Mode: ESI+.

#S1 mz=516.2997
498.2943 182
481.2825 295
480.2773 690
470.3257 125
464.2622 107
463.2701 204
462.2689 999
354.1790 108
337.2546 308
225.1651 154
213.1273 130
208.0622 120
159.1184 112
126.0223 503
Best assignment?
C26H45NO7S, [M+H]+: Taurocholic acid or an isomer (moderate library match). CC(CCC(=O)NCCS(=O)(=O)O)C1CCC2C3C(O)CC4CC(O)CCC4(C)C3CC(O)C12C The spectrum does not separate it from taurohyocholic acid (CC(CCC(=O)NCCS(=O)(=O)O)C1CCC2C3C(O)C(O)C4CC(O)CCC4(C)C3CCC12C). RT 3.9 min.
Peak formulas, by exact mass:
498.2943: C26H44NO6S+
480.2773: C26H42NO5S+
462.2689: C26H40NO4S+
225.1651: C17H21+
159.1184: C12H15+
126.0223: C2H8NO3S+

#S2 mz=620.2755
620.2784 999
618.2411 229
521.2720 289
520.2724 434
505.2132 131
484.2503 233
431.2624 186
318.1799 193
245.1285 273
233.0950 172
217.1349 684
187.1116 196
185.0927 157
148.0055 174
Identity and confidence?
Unassigned. RT 4.0 min.

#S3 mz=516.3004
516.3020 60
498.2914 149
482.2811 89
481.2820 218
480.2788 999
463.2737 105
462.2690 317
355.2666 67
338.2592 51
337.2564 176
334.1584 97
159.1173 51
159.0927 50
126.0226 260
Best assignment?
Tentative: taurohyocholic acid (C26H45NO7S, [M+H]+), CC(CCC(=O)NCCS(=O)(=O)O)C1CCC2C3C(O)C(O)C4CC(O)CCC4(C)C3CCC12C, or a close isomer. RT 4.1 min.
Peak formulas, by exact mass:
516.3020: precursor
498.2914: C26H44NO6S+
480.2788: C26H42NO5S+
462.2690: C26H40NO4S+
126.0226: C2H8NO3S+

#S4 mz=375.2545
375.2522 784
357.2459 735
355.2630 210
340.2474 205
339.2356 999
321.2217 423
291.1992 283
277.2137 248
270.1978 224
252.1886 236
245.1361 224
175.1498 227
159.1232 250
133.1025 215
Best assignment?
Ion formula C23H35O4+; adduct and structure open. Estimated probability 0.98. RT 4.1 min.
Peak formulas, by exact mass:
375.2522: precursor
357.2459: C23H33O3+
339.2356: C23H31O2+
321.2217: C23H29O+
291.1992: C18H27O3+
277.2137: C18H29O2+
175.1498: C13H19+
133.1025: C10H13+

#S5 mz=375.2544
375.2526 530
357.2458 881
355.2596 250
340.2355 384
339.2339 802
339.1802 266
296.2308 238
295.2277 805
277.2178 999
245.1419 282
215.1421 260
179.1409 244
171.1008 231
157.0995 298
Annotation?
Ion formula C23H35O4+; adduct and structure open. Estimated probability 0.94. RT 4.2 min.
Candidates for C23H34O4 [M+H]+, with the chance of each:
Calcitroate, C=C1C(=CC=C2CCCC3(C)C2CCC3C(C)CC(=O)O)CC(O)CC1O 7%
Digitoxigenin, CC12CCC(O)CC1CCC1C2CCC2(C)C(C3=CC(=O)OC3)CCC12O 3%
other 90%
Peak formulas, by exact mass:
375.2526: precursor
357.2458: C23H33O3+
339.2339: C23H31O2+
295.2277: C18H31O3+
277.2178: C18H29O2+
215.1421: C15H19O+
171.1008: C9H15O3+

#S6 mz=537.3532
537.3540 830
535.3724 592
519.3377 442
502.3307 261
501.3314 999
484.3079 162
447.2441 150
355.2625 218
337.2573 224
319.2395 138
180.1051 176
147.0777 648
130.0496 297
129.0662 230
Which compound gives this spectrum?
Ion formula C29H49N2O7+; adduct and structure open. Estimated probability 0.91. RT 4.3 min.
Peak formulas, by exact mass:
537.3540: precursor
501.3314: C29H45N2O5+
484.3079: C29H42NO5+
337.2573: C17H37O6+
319.2395: C19H31N2O2+
147.0777: C5H11N2O3+
130.0496: C5H8NO3+
129.0662: C5H9N2O2+

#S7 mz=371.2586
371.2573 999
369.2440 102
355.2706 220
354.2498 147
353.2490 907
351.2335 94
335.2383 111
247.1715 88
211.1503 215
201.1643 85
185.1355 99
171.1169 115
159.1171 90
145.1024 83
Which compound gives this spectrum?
Ion formula C24H35O3+; adduct and structure open. Class: Steroids and steroid derivatives. Possibly formed in the source. Estimated probability 0.98. RT 4.3 min.
Peak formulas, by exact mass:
371.2573: precursor
353.2490: C24H33O2+
335.2383: C24H31O+
247.1715: C16H23O2+
211.1503: C16H19+
201.1643: C15H21+
171.1169: C13H15+
159.1171: C12H15+
145.1024: C11H13+

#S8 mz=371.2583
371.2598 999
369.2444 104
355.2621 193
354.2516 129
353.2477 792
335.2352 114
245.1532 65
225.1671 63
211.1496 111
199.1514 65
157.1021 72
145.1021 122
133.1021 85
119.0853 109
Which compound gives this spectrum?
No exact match. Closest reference: cholic acid, CC(CCC(=O)O)C1CCC2C3C(O)CC4CC(O)CCC4(C)C3CC(O)C12C ([M+H-2H2O]+ 373.2737), shifted by -2.0157 (-H2). 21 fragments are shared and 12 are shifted. Ion formula C24H35O3+. The formula is firmer than the structure. RT 4.3 min.
Peak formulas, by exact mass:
371.2598: precursor
353.2477: C24H33O2+
335.2352: C24H31O+
245.1532: C16H21O2+
225.1671: C17H21+
211.1496: C16H19+
157.1021: C12H13+
145.1021: C11H13+
133.1021: C10H13+
119.0853: C9H11+

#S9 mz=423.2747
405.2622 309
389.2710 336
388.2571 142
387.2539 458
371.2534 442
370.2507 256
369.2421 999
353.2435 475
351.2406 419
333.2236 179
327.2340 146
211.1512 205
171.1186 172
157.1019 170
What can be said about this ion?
Ion formula C24H39O6+; adduct and structure open. Estimated probability 0.91. RT 4.4 min.
Peak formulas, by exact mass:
405.2622: C24H37O5+
387.2539: C24H35O4+
369.2421: C24H33O3+
333.2236: C24H29O+
327.2340: C22H31O2+
211.1512: C16H19+
171.1186: C13H15+
157.1019: C12H13+

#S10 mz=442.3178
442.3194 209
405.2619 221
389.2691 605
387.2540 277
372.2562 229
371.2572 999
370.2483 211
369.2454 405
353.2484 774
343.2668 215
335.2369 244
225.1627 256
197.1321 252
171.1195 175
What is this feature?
Ion formula C24H44NO6+; adduct and structure open. Class: Steroids and steroid derivatives. Estimated probability 0.98. RT 4.4 min.
Peak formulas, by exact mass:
442.3194: precursor
389.2691: C24H37O4+
372.2562: C23H34NO3+
371.2572: C24H35O3+
353.2484: C24H33O2+
343.2668: C23H35O2+
225.1627: C17H21+
197.1321: C15H17+

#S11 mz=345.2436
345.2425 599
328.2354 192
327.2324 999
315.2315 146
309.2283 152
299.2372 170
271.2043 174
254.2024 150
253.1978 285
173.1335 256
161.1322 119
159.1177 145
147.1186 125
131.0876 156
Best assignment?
Ion formula C22H33O3+; adduct and structure open. Estimated probability 1.00. RT 4.5 min.
Peak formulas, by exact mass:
345.2425: precursor
327.2324: C22H31O2+
315.2315: C21H31O2+
299.2372: C21H31O+
271.2043: C19H27O+
253.1978: C19H25+
173.1335: C13H17+
161.1322: C12H17+
159.1177: C12H15+
147.1186: C11H15+
131.0876: C10H11+

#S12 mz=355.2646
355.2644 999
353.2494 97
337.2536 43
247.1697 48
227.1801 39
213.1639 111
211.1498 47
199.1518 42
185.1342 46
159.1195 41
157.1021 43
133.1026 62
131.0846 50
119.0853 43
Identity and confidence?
Ion formula C24H35O2+; adduct and structure open. Estimated probability 0.99. RT 4.6 min.
Peak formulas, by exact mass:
355.2644: precursor
337.2536: C24H33O+
247.1697: C16H23O2+
227.1801: C17H23+
213.1639: C16H21+
211.1498: C16H19+
185.1342: C14H17+
157.1021: C12H13+
133.1026: C10H13+
131.0846: C10H11+
119.0853: C9H11+

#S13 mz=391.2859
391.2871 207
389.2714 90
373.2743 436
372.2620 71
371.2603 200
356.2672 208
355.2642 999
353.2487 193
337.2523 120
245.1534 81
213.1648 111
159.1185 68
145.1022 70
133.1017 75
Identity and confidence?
Ion formula C24H39O4+; adduct and structure open. Estimated probability 1.00. RT 4.7 min.
Peak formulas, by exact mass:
391.2871: precursor
373.2743: C24H37O3+
355.2642: C24H35O2+
337.2523: C24H33O+
245.1534: C16H21O2+
213.1648: C16H21+
159.1185: C12H15+
145.1022: C11H13+
133.1017: C10H13+

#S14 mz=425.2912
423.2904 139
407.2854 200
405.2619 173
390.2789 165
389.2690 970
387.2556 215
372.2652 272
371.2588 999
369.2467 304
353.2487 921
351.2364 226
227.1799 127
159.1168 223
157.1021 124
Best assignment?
C24H41O6+; most likely C24H40O6 as [M+H]+. No structure assigned. Class: Steroids and steroid derivatives. Estimated probability 0.95. RT 4.7 min.
Peak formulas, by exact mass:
389.2690: C24H37O4+
371.2588: C24H35O3+
353.2487: C24H33O2+
227.1799: C17H23+
159.1168: C12H15+
157.1021: C12H13+

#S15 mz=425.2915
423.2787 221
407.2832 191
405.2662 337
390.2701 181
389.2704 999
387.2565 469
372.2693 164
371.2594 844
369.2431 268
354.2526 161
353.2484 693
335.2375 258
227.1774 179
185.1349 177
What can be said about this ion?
Ion formula C24H41O6+; adduct and structure open. Estimated probability 1.00. RT 4.7 min.
Peak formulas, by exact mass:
407.2832: C24H39O5+
389.2704: C24H37O4+
371.2594: C24H35O3+
353.2484: C24H33O2+
335.2375: C24H31O+
227.1774: C17H23+
185.1349: C14H17+

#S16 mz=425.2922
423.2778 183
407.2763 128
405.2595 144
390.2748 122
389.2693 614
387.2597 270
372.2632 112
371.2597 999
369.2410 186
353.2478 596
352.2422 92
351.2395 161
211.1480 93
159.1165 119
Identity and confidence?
C24H41O6+; most likely C24H40O6 as [M+H]+. No structure assigned. Estimated probability 0.94. RT 4.7 min.
Peak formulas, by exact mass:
407.2763: C24H39O5+
389.2693: C24H37O4+
371.2597: C24H35O3+
353.2478: C24H33O2+
211.1480: C16H19+
159.1165: C12H15+

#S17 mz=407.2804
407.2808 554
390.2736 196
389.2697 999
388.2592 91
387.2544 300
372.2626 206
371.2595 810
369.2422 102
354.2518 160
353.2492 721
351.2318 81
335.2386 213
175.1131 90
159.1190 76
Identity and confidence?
Ion formula C24H39O5+; adduct and structure open. Estimated probability 1.00. RT 4.9 min.
Peak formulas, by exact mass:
407.2808: precursor
389.2697: C24H37O4+
371.2595: C24H35O3+
353.2492: C24H33O2+
335.2386: C24H31O+
175.1131: C12H15O+
159.1190: C12H15+

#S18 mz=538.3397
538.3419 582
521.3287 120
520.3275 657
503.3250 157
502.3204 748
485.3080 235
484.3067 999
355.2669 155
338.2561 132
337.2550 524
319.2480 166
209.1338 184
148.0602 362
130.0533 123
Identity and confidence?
Formula C29H47NO8, ion [M+H]+. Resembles Glu-CA (CC(CCC(=O)NC(CCC(=O)O)C(=O)O)C1CCC2C3C(O)CC4CC(O)CCC4(C)C3CC(O)C12C) but not peak for peak; possibly an isomer. RT 5.0 min.
Peak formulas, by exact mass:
538.3419: precursor
520.3275: C29H46NO7+
502.3204: C29H44NO6+
484.3067: C29H42NO5+
319.2480: C17H35O5+
209.1338: C16H17+
148.0602: C5H10NO4+

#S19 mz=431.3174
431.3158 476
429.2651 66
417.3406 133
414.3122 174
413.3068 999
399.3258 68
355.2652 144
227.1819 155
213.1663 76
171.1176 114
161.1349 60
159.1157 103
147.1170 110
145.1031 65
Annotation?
Ion formula C27H43O4+; adduct and structure open. Estimated probability 0.96. RT 5.1 min.
Peak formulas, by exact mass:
431.3158: precursor
413.3068: C27H41O3+
355.2652: C24H35O2+
227.1819: C17H23+
213.1663: C16H21+
171.1176: C13H15+
159.1157: C12H15+
147.1170: C11H15+
145.1031: C11H13+

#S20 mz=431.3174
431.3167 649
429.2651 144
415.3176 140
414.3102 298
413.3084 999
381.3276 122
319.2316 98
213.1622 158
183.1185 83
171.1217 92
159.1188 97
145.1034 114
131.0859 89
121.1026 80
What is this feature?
Ion formula C27H43O4+; adduct and structure open. Estimated probability 0.97. RT 5.1 min.
Peak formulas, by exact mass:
431.3167: precursor
413.3084: C27H41O3+
213.1622: C16H21+
183.1185: C14H15+
159.1188: C12H15+
145.1034: C11H13+
131.0859: C10H11+
121.1026: C9H13+

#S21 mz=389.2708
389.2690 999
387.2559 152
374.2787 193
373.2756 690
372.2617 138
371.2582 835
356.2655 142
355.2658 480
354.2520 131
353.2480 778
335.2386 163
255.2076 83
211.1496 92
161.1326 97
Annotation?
Ion formula C24H37O4+; adduct and structure open. Estimated probability 1.00. RT 5.1 min.
Peak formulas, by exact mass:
389.2690: precursor
371.2582: C24H35O3+
353.2480: C24H33O2+
335.2386: C24H31O+
211.1496: C16H19+
161.1326: C12H17+

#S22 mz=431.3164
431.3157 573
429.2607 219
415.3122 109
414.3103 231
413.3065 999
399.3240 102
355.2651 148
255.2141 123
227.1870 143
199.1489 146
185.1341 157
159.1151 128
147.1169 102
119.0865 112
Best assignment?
Ion formula C27H43O4+; adduct and structure open. Estimated probability 0.98. RT 5.1 min.
Peak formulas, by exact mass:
431.3157: precursor
413.3065: C27H41O3+
355.2651: C24H35O2+
255.2141: C19H27+
199.1489: C15H19+
185.1341: C14H17+
147.1169: C11H15+
119.0865: C9H11+

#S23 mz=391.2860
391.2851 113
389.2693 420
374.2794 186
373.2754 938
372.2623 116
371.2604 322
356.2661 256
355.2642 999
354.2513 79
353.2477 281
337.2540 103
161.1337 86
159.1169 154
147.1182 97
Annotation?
Ion formula C24H39O4+; adduct and structure open. Class: Steroids and steroid derivatives. Estimated probability 1.00. RT 5.1 min.
Peak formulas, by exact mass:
391.2851: precursor
373.2754: C24H37O3+
355.2642: C24H35O2+
337.2540: C24H33O+
161.1337: C12H17+
159.1169: C12H15+
147.1182: C11H15+

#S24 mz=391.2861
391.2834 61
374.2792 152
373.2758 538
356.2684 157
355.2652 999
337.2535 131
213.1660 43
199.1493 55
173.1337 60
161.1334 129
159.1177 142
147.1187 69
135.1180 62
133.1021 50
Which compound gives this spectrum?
Ion formula C24H39O4+; adduct and structure open. Class: Steroids and steroid derivatives. Estimated probability 1.00. RT 5.2 min.
Peak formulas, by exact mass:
391.2834: precursor
373.2758: C24H37O3+
355.2652: C24H35O2+
337.2535: C24H33O+
213.1660: C16H21+
199.1493: C15H19+
173.1337: C13H17+
161.1334: C12H17+
159.1177: C12H15+
147.1187: C11H15+
135.1180: C10H15+
133.1021: C10H13+

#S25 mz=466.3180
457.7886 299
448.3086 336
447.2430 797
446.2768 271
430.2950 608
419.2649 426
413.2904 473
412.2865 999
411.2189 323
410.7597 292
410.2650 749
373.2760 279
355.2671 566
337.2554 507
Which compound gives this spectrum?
Ion formula C26H44NO6+; adduct and structure open. Estimated probability 0.94. RT 5.2 min.
Peak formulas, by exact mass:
448.3086: C26H42NO5+
430.2950: C26H40NO4+
412.2865: C26H38NO3+
373.2760: C24H37O3+
355.2671: C24H35O2+

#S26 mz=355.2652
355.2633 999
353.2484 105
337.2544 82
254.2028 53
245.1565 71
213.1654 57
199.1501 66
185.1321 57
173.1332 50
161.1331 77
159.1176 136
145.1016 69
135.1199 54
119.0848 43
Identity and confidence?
Ion formula C24H35O2+; adduct and structure open. Class: Steroids and steroid derivatives. Estimated probability 1.00. RT 5.2 min.
Peak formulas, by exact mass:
355.2633: precursor
337.2544: C24H33O+
245.1565: C16H21O2+
213.1654: C16H21+
199.1501: C15H19+
185.1321: C14H17+
173.1332: C13H17+
161.1331: C12H17+
159.1176: C12H15+
145.1016: C11H13+
119.0848: C9H11+

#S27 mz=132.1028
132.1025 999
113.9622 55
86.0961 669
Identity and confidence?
C6H14NO2+; most likely C6H13NO2 as [M+H]+. No structure assigned. Estimated probability 0.98. RT 5.2 min.
Candidates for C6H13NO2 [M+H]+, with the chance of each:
Leucine, CC(C)CC(N)C(=O)O 12%
Isoleucine, CCC(C)C(N)C(=O)O 4%
other 84%
Peak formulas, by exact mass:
132.1025: precursor
86.0961: C5H12N+

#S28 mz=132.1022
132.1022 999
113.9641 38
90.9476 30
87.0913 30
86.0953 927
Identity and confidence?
C6H14NO2+; most likely C6H13NO2 as [M+H]+. No structure assigned. Estimated probability 0.90. RT 5.3 min.
Candidates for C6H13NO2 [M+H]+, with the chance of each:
Isoleucine, CCC(C)C(N)C(=O)O 27%
Leucine, CC(C)CC(N)C(=O)O 5%
other 68%
Peak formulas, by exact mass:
132.1022: precursor
86.0953: C5H12N+

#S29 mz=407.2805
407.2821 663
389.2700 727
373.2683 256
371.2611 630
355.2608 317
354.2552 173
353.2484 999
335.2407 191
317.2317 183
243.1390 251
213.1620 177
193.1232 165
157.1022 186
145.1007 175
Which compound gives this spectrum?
Ion formula C24H39O5+; adduct and structure open. Class: Steroids and steroid derivatives. Possibly formed in the source. Estimated probability 1.00. RT 5.4 min.
Peak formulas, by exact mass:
407.2821: precursor
389.2700: C24H37O4+
371.2611: C24H35O3+
353.2484: C24H33O2+
335.2407: C24H31O+
317.2317: C17H33O5+
213.1620: C16H21+
193.1232: C12H17O2+
157.1022: C12H13+
145.1007: C11H13+

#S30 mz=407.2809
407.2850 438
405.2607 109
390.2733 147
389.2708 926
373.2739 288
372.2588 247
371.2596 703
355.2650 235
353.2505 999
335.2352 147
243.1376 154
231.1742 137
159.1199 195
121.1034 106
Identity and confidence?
Ion formula C24H39O5+; adduct and structure open. Possibly formed in the source. Estimated probability 1.00. RT 5.4 min.
Peak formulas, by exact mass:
407.2850: precursor
389.2708: C24H37O4+
371.2596: C24H35O3+
353.2505: C24H33O2+
335.2352: C24H31O+
231.1742: C16H23O+
121.1034: C9H13+

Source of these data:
Species: Mus musculus
Acquired on: maXis
Preparation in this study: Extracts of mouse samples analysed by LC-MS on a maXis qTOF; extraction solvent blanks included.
Model: MUP-uPA
Dataset: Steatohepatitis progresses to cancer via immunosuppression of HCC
